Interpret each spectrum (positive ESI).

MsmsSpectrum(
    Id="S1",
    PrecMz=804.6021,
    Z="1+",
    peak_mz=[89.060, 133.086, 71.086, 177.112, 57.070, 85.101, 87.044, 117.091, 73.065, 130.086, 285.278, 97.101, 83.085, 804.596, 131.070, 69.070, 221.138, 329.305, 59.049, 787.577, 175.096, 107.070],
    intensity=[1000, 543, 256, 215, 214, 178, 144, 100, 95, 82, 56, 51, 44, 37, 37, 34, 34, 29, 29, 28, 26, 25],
    annotation=["C4H9O2+", "C6H13O3+", "C5H11+", "C8H17O4+", "C4H9+", "C6H13+", "C4H7O2+", "C6H13O2+", "C4H9O+", "", "C18H37O2+", "C7H13+", "C6H11+", "C40H86NO14+ (precursor)", "", "", "", "", "", "", "", ""]
)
C40H86NO14+; most likely C40H82O14 as [M+NH4]+. No structure assigned. Confidence 0.90. tR 8.0 min.
Ranked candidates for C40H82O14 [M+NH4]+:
  CCCCCCCCCCCCCCOCCOCCOCCOCCOCCOCCOCCOCCOCCOCCOCCOCCOCCO 49%
  none of these 51%

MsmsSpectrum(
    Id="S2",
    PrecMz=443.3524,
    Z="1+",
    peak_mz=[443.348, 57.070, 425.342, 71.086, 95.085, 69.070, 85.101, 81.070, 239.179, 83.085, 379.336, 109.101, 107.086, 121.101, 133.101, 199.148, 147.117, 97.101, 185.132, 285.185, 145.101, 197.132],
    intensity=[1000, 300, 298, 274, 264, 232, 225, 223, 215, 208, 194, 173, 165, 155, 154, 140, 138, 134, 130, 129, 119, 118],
    annotation=["C29H47O3+ (precursor)", "C4H9+", "C29H45O2+ (loss of H2O)", "C5H11+", "C7H11+", "C5H9+", "", "C6H9+", "", "C6H11+", "", "C8H13+", "C8H11+", "C9H13+", "C10H13+", "C15H19+", "C11H15+", "C7H13+", "C14H17+", "", "C11H13+", ""]
)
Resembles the [M+H-H2O]+ spectrum of cholestan-6-oxo-3,5-diol (LMST01010126) (CC(C)CCCC(C)C1CCC2C3CC(=O)C4(O)CC(O)CCC4(C)C3CCC12C, m/z 401.3414); the precursor differs by +C2H2O. That gives C29H47O3+. Treat the relationship as a lead only. tR 8.0 min.

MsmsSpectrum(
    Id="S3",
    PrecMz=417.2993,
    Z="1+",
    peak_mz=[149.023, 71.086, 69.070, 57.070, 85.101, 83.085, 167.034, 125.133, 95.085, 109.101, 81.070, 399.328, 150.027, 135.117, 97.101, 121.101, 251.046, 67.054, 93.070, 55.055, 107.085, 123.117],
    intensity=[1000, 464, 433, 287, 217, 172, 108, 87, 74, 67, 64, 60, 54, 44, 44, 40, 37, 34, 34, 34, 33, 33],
    annotation=["C8H5O3+", "C5H11+", "C5H9+", "C4H9+", "C6H13+", "C6H11+", "C8H7O4+", "C9H17+", "C7H11+", "C8H13+", "C6H9+", "", "", "C10H15+", "C7H13+", "C9H13+", "", "", "", "", "", ""]
)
Ion formula probably C26H41O4+. Confidence 0.57. tR 8.1 min.

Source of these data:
Source given for the study: built environment
MS platform: Q Exactive
Sample metadata: setting: research building; surface location: floor_by_exit; material: cloth surface swab; extract: 50% ethanol; method: C18 positive ESI Q Exactive Plus
Dataset: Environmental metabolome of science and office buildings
